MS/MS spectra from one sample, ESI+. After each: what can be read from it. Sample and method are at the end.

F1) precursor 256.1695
(185.0836, 16), (186.0915, 54) [C12H12NO+ (C5H10 lost)], (200.1072, 469) [C13H14NO+ (C4H8 lost)], (201.1106, 21), (212.1072, 37) [C14H14NO+ (C3H8 lost)], (213.1111, 18), (214.1229, 184) [C14H16NO+ (C3H6 lost)], (215.1264, 10), (226.1228, 24) [C15H16NO+ (C2H6 lost)], (227.1308, 277) [C15H17NO+•], (228.1376, 54) [C15H18NO+ (C2H4 lost)], (232.8782, 13), (241.1463, 235) [C16H19NO+•], (242.1495, 13), (256.1697, 999) [precursor]
Annotation: The ion is C17H22NO+. (p = 1.00). tR 123 s.

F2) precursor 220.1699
(74.0967, 21) [C4H12N+], (150.0916, 53) [C9H12NO+ (C5H10 lost)], (163.0996, 15), (164.1073, 118) [C10H14NO+ (C4H8 lost)], (176.1071, 45) [C11H14NO+ (C3H8 lost)], (177.1151, 72), (177.1507, 14), (178.1229, 389) [C11H16NO+ (C3H6 lost)], (179.1265, 18), (190.1227, 65) [C12H16NO+ (C2H6 lost)], (191.1306, 510) [C12H17NO+•], (192.1383, 152) [C12H18NO+ (C2H4 lost)], (202.1228, 40), (205.1464, 490) [C13H19NO+•], (206.1499, 29), (220.1699, 999) [precursor]
Annotation: Likely formula C14H21NO ([M+H]+, ion C14H22NO+). (p = 0.87). tR 106 s.

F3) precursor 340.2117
(57.0340, 227) [C3H5O+], (67.0545, 155) [C5H7+], (76.0395, 688) [C2H6NO2+], (81.0700, 206) [C6H9+], (93.0699, 531) [C7H9+], (95.0855, 287) [C7H11+], (97.1012, 258) [C7H13+], (107.0855, 244) [C8H11+], (109.0648, 210) [C7H9O+], (125.0961, 354) [C8H13O+], (131.0856, 176) [C10H11+], (135.0804, 234) [C9H11O+], (147.1169, 144) [C11H15+], (173.1325, 404) [C13H17+], (175.1139, 215), (177.1110, 146), (182.1176, 251) [C10H16NO2+], (189.1122, 462) [C9H17O4+], (191.1430, 372) [C13H19O+], (229.1587, 175) [C16H21O+], (247.1692, 999) [C16H23O2+ (C2H7NO3 lost)], (265.1797, 340) [C16H25O3+ (C2H5NO2 lost)]
Annotation: The ion is C18H30NO5+. Class: Carboxylic acids and derivatives. (p = 0.93). tR 153 s.

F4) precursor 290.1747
(55.0549, 23), (80.9481, 262), (83.0858, 24), (131.0860, 28), (145.0684, 531), (147.0840, 715), (157.0674, 34), (160.0760, 71) [C10H10NO+], (174.0920, 23), (198.1280, 30), (212.1440, 131) [C15H18N+ (C2H6O3 lost)], (226.1597, 145) [C16H20N+ (CH2O2 + H2O lost)], (230.1539, 51) [C15H20NO+ (C2H4O2 lost)], (240.1385, 260) [C16H18NO+ (CH6O2 lost)], (241.1428, 23), (244.1699, 141) [C16H22NO+ (CH2O2 lost)], (254.1541, 621) [C17H20NO+ (2 H2O lost)], (255.1578, 36), (258.1489, 174) [C16H20NO2+ (CH4O lost)], (272.1645, 825) [C17H22NO2+ (H2O lost)], (273.1684, 42), (290.1753, 999) [precursor]
Annotation: The ion is C17H24NO3+. (p = 0.95). tR 95 s.

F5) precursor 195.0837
(105.0698, 12), (119.0856, 11), (129.0699, 18) [C10H9+ (CH6OS lost)], (133.1012, 10), (135.0263, 9), (137.0419, 24) [C8H9S+ (C3H6O lost)], (143.0856, 28) [C11H11+ (H4OS lost)], (144.0934, 157) [C11H12+•], (145.1014, 51) [C11H13+ (H2OS lost)], (147.0262, 10), (148.0342, 16), (149.0420, 193) [C9H9S+ (C2H6O lost)], (151.0578, 21) [C9H11S+ (C2H4O lost)], (161.0422, 14), (162.0499, 401) [C10H10S+•], (163.0539, 18), (177.0733, 336) [C11H13S+ (H2O lost)], (178.0811, 62) [C11H14S+•], (195.0839, 999) [precursor]
Annotation: The ion is C11H15OS+. (p = 1.00). tR 154 s.

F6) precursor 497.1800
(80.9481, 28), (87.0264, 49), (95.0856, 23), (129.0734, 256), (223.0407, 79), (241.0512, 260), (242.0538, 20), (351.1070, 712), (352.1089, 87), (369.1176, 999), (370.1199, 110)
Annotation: No annotation. tR 101 s.

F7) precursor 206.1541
(80.9481, 20), (84.9600, 9), (150.0915, 89) [C9H12NO+ (C4H8 lost)], (164.1073, 327) [C10H14NO+ (C3H6 lost)], (165.1108, 16), (176.1071, 50) [C11H14NO+ (C2H6 lost)], (177.1150, 77), (178.1229, 442) [C11H16NO+ (C2H4 lost)], (179.1263, 26), (188.1437, 9), (191.1307, 397) [C12H17NO+•], (192.1340, 21), (206.1543, 999) [precursor]
Annotation: Likely formula C13H19NO ([M+H]+, ion C13H20NO+). (p = 0.92). tR 91 s.

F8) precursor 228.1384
(74.9313, 18), (84.9599, 7), (127.0573, 7), (161.0647, 16), (186.0917, 75) [C12H12NO+ (C3H6 lost)], (186.8284, 8), (198.0915, 22) [C13H12NO+ (C2H6 lost)], (200.1073, 244) [C13H14NO+ (C2H4 lost)], (201.0437, 7), (201.1107, 8), (213.1152, 175) [C14H15NO+•], (214.1184, 8), (222.8497, 10), (222.8859, 11), (224.8826, 9), (228.1387, 999) [precursor]
Annotation: The ion is C15H18NO+. (p = 1.00). tR 89 s.

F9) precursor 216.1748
(69.0702, 88) [C5H9+], (83.0858, 14), (95.0855, 12), (117.0699, 28) [C9H9+ (C6H13N lost)], (129.0699, 97) [C10H9+ (C5H13N lost)], (131.0858, 15), (143.0856, 442) [C11H11+ (C4H11N lost)], (144.0890, 20), (157.1013, 414) [C12H13+ (C3H9N lost)], (158.1050, 19), (174.1035, 12), (175.0957, 15), (175.1121, 14), (184.1123, 25), (199.1482, 82) [C15H19+ (NH3 lost)], (216.1749, 999) [precursor]
Annotation: The ion is C15H22N+. (p = 1.00). tR 139 s.

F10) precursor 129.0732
(55.0548, 257) [C4H7+ (C3H6S lost)], (56.9653, 70), (58.9955, 101) [C2H3S+ (C5H10 lost)], (61.0111, 169) [C2H5S+ (C5H8 lost)], (67.0546, 191) [C5H7+ (C2H6S lost)], (69.0702, 337) [C5H9+ (C2H4S lost)], (73.0109, 92) [C3H5S+ (C4H8 lost)], (81.0700, 70) [C6H9+ (CH4S lost)], (83.0857, 149) [C6H11+ (CH2S lost)], (87.0264, 590) [C4H7S+ (C3H6 lost)], (88.9370, 126), (88.9527, 304), (93.0698, 33) [C7H9+ (H4S lost)], (95.0856, 626) [C7H11+ (H2S lost)], (100.0244, 100), (101.0419, 38) [C5H9S+ (C2H4 lost)], (105.0034, 85), (106.9632, 73), (111.0803, 35), (118.0344, 30), (118.0464, 38), (129.0734, 999) [precursor]
Annotation: The ion is C7H13S+. (p = 0.97). tR 114 s.

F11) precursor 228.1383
(70.0655, 18) [C4H8N+], (74.9312, 35), (76.9282, 14), (80.9480, 20), (84.9599, 11), (95.0854, 7), (171.0681, 16), (186.0915, 362) [C12H12NO+ (C3H6 lost)], (187.0950, 13), (200.1071, 76) [C13H14NO+ (C2H4 lost)], (210.1284, 15) [C15H16N+ (H2O lost)], (213.1151, 151) [C14H15NO+•], (222.8499, 13), (222.8855, 11), (224.8824, 15), (228.1385, 999) [precursor]
Annotation: The ion is C15H18NO+. (p = 1.00). tR 100 s.

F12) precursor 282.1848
(58.0657, 10) [C3H8N+], (72.0810, 7), (84.0809, 9) [C5H10N+], (98.0964, 8), (109.1017, 7), (150.0916, 8), (164.1071, 82) [C10H14NO+], (175.1146, 8), (176.1063, 7), (186.0914, 11) [C12H12NO+ (C7H12 lost)], (190.1228, 16) [C12H16NO+ (C7H8 lost)], (226.1229, 27) [C15H16NO+ (C4H8 lost)], (240.1384, 203) [C16H18NO+ (C3H6 lost)], (241.1418, 14), (252.1379, 6), (253.1445, 21), (254.1539, 177) [C17H20NO+ (C2H4 lost)], (255.1571, 16), (264.1746, 23) [C19H22N+ (H2O lost)], (267.1615, 125) [C18H21NO+•], (268.1649, 12), (282.1849, 999) [precursor]
Annotation: The ion is C19H24NO+. (p = 0.92). tR 152 s.

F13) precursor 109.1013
(55.0548, 56) [C4H7+ (C4H6 lost)], (56.9653, 27), (67.0546, 937) [C5H7+ (C3H6 lost)], (68.0580, 25), (69.0701, 41) [C5H9+ (C3H4 lost)], (77.9988, 31), (79.0544, 48) [C6H7+ (C2H6 lost)], (81.0337, 59), (81.0700, 293) [C6H9+ (C2H4 lost)], (86.0065, 50), (87.0041, 545), (96.0093, 59), (100.0242, 43), (105.0033, 82), (107.0857, 45), (109.1012, 999) [precursor]
Annotation: The ion is C8H13+. (p = 1.00). tR 133 s.

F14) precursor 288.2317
(95.0856, 17) [C7H11+], (150.0916, 42) [C9H12NO+], (164.1072, 38) [C10H14NO+], (176.1071, 42) [C11H14NO+], (178.1228, 33) [C11H16NO+], (188.1070, 18) [C12H14NO+], (190.1228, 27) [C12H16NO+ (C7H14 lost)], (192.1384, 32) [C12H18NO+ (C7H12 lost)], (204.1384, 28) [C13H18NO+ (C6H12 lost)], (206.1543, 26) [C13H20NO+ (C6H10 lost)], (218.1542, 37) [C14H20NO+ (C5H10 lost)], (228.1387, 17), (231.1621, 41) [C15H21NO+•], (232.1696, 77) [C15H22NO+ (C4H8 lost)], (244.1697, 18) [C16H22NO+ (C3H8 lost)], (245.1774, 94) [C16H23NO+•], (246.1853, 274) [C16H24NO+ (C3H6 lost)], (259.1930, 244) [C17H25NO+•], (260.2001, 97) [C17H26NO+ (C2H4 lost)], (270.1860, 17), (273.2086, 140) [C18H27NO+•], (288.2319, 999) [precursor]
Annotation: The ion is C19H30NO+. (p = 1.00). tR 171 s.

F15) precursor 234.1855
(150.0916, 31) [C9H12NO+ (C6H12 lost)], (164.1072, 76) [C10H14NO+ (C5H10 lost)], (176.1072, 46) [C11H14NO+ (C4H10 lost)], (177.1152, 23), (178.1228, 258) [C11H16NO+ (C4H8 lost)], (179.1262, 14), (190.1228, 94) [C12H16NO+ (C3H8 lost)], (191.1306, 280) [C12H17NO+•], (191.1658, 14), (192.1384, 509) [C12H18NO+ (C3H6 lost)], (193.1420, 33), (204.1384, 37) [C13H18NO+ (C2H6 lost)], (205.1464, 654) [C13H19NO+•], (206.1534, 121) [C13H20NO+ (C2H4 lost)], (216.1387, 18), (219.1621, 225) [C14H21NO+•], (234.1855, 999) [precursor]
Annotation: Likely formula C15H23NO ([M+H]+, ion C15H24NO+). (p = 0.95). tR 121 s.

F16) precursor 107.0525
(50.9905, 97) [H3OS+ (C4H8 lost)], (56.9652, 24), (61.0111, 999) [C2H5S+ (C2H6O lost)], (65.0059, 348) [CH5OS+ (C3H6 lost)], (79.0214, 267) [C2H7OS+ (C2H4 lost)], (107.0526, 476) [precursor]
Annotation: Likely formula C4H10OS ([M+H]+, ion C4H11OS+). (p = 0.97). tR 50 s.
Possible structures for C4H10OS [M+H]+ (probability): Diethyl sulfoxide, CCS(=O)CC: 0.31 | C=[SH](=O)CCC: 0.04 | other: 0.65

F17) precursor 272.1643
(56.9652, 28), (69.0702, 25) [C5H9+], (76.0395, 106) [C2H6NO2+], (81.0700, 34) [C6H9+], (84.9598, 45), (95.0856, 64) [C7H11+], (119.0856, 32) [C9H11+], (133.1011, 26) [C10H13+], (159.0828, 33), (161.1324, 67) [C12H17+], (179.1430, 69) [C12H19O+ (C5H3NO lost)], (212.1434, 22) [C15H18N+ (C2H4O2 lost)], (226.1598, 60) [C16H20N+ (CH2O2 lost)], (227.1284, 37), (230.1541, 39) [C15H20NO+ (C2H2O lost)], (244.1697, 105) [C16H22NO+ (CO lost)], (249.0464, 100), (254.1538, 255) [C17H20NO+ (H2O lost)], (254.1782, 29), (257.1774, 47), (267.0566, 28), (272.1645, 999) [precursor]
Annotation: The ion is C17H22NO2+. (p = 0.99). tR 123 s.

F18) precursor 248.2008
(74.0967, 223) [C4H12N+], (80.9479, 29), (136.0760, 26) [C8H10NO+], (150.0915, 115) [C9H12NO+ (C7H14 lost)], (162.0911, 28) [C10H12NO+ (C6H14 lost)], (164.1072, 211) [C10H14NO+ (C6H12 lost)], (176.1071, 56) [C11H14NO+ (C5H12 lost)], (177.1149, 62), (178.1227, 212) [C11H16NO+ (C5H10 lost)], (190.1227, 55) [C12H16NO+ (C4H10 lost)], (191.1307, 94) [C12H17NO+•], (192.1385, 215) [C12H18NO+ (C4H8 lost)], (204.1386, 58) [C13H18NO+ (C3H8 lost)], (205.1463, 116) [C13H19NO+•], (206.1542, 624) [C13H20NO+ (C3H6 lost)], (207.0822, 36), (207.1574, 34), (219.1621, 219) [C14H21NO+•], (220.1698, 157) [C14H22NO+ (C2H4 lost)], (230.1907, 66) [C16H24N+ (H2O lost)], (233.1777, 119) [C15H23NO+•], (248.2010, 999) [precursor]
Annotation: Likely formula C16H25NO ([M+H]+, ion C16H26NO+). (p = 0.87). tR 149 s.

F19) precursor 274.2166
(81.0700, 12), (95.0855, 13) [C7H11+], (150.0914, 37) [C9H12NO+], (164.1072, 26) [C10H14NO+], (176.1071, 29) [C11H14NO+ (C7H14 lost)], (178.1229, 22) [C11H16NO+ (C7H12 lost)], (188.1069, 11), (190.1225, 19) [C12H16NO+ (C6H12 lost)], (192.1382, 25) [C12H18NO+ (C6H10 lost)], (204.1385, 30) [C13H18NO+ (C5H10 lost)], (217.1470, 11), (218.1543, 54) [C14H20NO+ (C4H8 lost)], (230.1542, 11), (231.1621, 63) [C15H21NO+•], (232.1698, 314) [C15H22NO+ (C3H6 lost)], (233.1728, 17), (244.1693, 15) [C16H22NO+ (C2H6 lost)], (245.1775, 175) [C16H23NO+•], (246.1851, 66) [C16H24NO+ (C2H4 lost)], (256.1691, 15), (259.1930, 149) [C17H25NO+•], (274.2165, 999) [precursor]
Annotation: The ion is C18H28NO+. (p = 0.98). tR 158 s.

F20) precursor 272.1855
(58.0657, 999) [C3H8N+], (81.0701, 72) [C6H9+], (84.0810, 77) [C5H10N+], (115.0390, 57) [C5H7O3+], (123.1169, 278) [C9H15+], (133.0496, 22), (140.1436, 100) [C9H18N+], (159.0805, 20), (169.1016, 27), (226.1590, 48), (244.1700, 42), (254.1543, 83), (272.1863, 699) [precursor]
Annotation: Likely formula C14H25NO4 ([M+H]+, ion C14H26NO4+). Class: Fatty Acyls. (p = 0.95). tR 104 s.
Possible structures for C14H25NO4 [M+H]+ (probability): COC(=O)CCC(=O)OC1CC(C)(C)NC(C)(C)C1: 0.25 | CC1(C)CC(OC(=O)CCCC(=O)O)CC(C)(C)N1: 0.23 | CC(CC(=O)OC1CC(C)(C)NC(C)(C)C1)C(=O)O: 0.04 | other: 0.48

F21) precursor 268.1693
(57.0704, 12) [C4H9+], (76.0396, 13), (81.0699, 10) [C6H9+], (84.0809, 12) [C5H10N+], (85.0648, 11) [C5H9O+], (138.0914, 15) [C8H12NO+], (150.0911, 11) [C9H12NO+], (161.0990, 15), (164.1070, 36) [C10H14NO+], (186.0917, 14) [C12H12NO+ (C6H10 lost)], (190.1223, 13) [C12H16NO+ (C6H6 lost)], (193.1219, 10), (222.8496, 9), (226.1228, 106) [C15H16NO+ (C3H6 lost)], (240.1383, 219) [C16H18NO+ (C2H4 lost)], (240.8590, 10), (241.1415, 13), (250.1601, 10) [C18H20N+ (H2O lost)], (251.1751, 12), (253.1461, 162) [C17H19NO+•], (254.1498, 9), (268.1709, 999) [precursor]
Annotation: The ion is C18H22NO+. (p = 0.98). tR 136 s.

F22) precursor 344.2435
(67.0546, 260) [C5H7+], (76.0396, 999) [C2H6NO2+], (81.0701, 405) [C6H9+], (83.0858, 99) [C6H11+], (93.0700, 152) [C7H9+], (95.0856, 418) [C7H11+], (97.1013, 130) [C7H13+], (107.0856, 185) [C8H11+], (109.1013, 430) [C8H13+], (121.1013, 211) [C9H13+], (123.1169, 187) [C9H15+], (125.0962, 145) [C8H13O+], (135.1169, 173) [C10H15+], (147.1170, 103), (149.1327, 101) [C11H17+], (215.1800, 169), (233.1901, 221) [C16H25O+], (251.2007, 571) [C16H27O2+ (C2H7NO3 lost)], (280.2288, 127) [C17H30NO2+ (CH2O2 + H2O lost)], (308.2000, 159), (326.2114, 265), (326.2380, 99)
Annotation: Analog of 3-hydroxyhexadecanoyl glycine (CCCCCCCCCCCCCC(O)CC(=O)NCC(=O)O); mass difference +13.9793, +O -H2. Ion C18H34NO5+, neutral C18H33NO5. The formula is firmer than the structure. tR 158 s.

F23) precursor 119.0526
(57.0704, 16), (58.9955, 55) [C2H3S+ (C3H8O lost)], (62.9903, 530) [CH3OS+ (C4H8 lost)], (67.0546, 68) [C5H7+ (H4OS lost)], (69.0702, 192) [C5H9+ (H2OS lost)], (77.0058, 17), (101.0420, 14), (119.0526, 999) [precursor]
Annotation: Likely formula C5H10OS ([M+H]+, ion C5H11OS+). (p = 0.96). tR 31 s.
Possible structures for C5H10OS [M+H]+ (probability): 3-methyl-1-sulfinylbutane, CC(C)CC=S=O: 0.41 | 1-sulfinylpentane, CCCCC=[S+][O-] (in silico): 0.06 | 2-methyl-1-sulfinylbutane, CCC(C)C=S=O: 0.05 | other: 0.48

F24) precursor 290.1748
(80.9481, 54), (131.0858, 43) [C10H11+], (145.0683, 39), (147.0835, 48), (159.0806, 48) [C11H11O+], (174.0917, 47) [C11H12NO+], (209.1326, 25), (212.1434, 76) [C15H18N+ (C2H6O3 lost)], (226.1592, 214) [C16H20N+ (CH2O2 + H2O lost)], (227.1432, 42) [C16H19O+ (CH5NO2 lost)], (239.1299, 21), (240.1381, 43) [C16H18NO+ (CH6O2 lost)], (242.1538, 28), (244.1695, 250) [C16H22NO+ (CH2O2 lost)], (254.1539, 799) [C17H20NO+ (2 H2O lost)], (255.1581, 49), (258.1492, 25), (272.1644, 999) [C17H22NO2+ (H2O lost)], (273.1675, 67), (290.1748, 774) [precursor]
Annotation: The ion is C17H24NO3+. (p = 0.95). tR 106 s.

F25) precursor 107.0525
(61.0111, 999) [C2H5S+ (C2H6O lost)], (65.0059, 135) [CH5OS+ (C3H6 lost)], (79.0214, 271) [C2H7OS+ (C2H4 lost)], (107.0526, 477) [precursor]
Annotation: Likely formula C4H10OS ([M+H]+, ion C4H11OS+). (p = 0.97). tR 28 s.
Possible structures for C4H10OS [M+H]+ (probability): Diethyl sulfoxide, CCS(=O)CC: 0.31 | C=[SH](=O)CCC: 0.04 | other: 0.65

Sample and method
Source given for the study: environmental samples
MS platform: Q Exactive
Preparation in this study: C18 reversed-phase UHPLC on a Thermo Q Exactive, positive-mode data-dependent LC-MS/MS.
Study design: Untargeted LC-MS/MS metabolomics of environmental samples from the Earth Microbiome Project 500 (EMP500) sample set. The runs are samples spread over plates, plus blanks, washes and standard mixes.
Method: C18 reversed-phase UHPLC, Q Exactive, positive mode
Study: EMP 500 Metabolomics
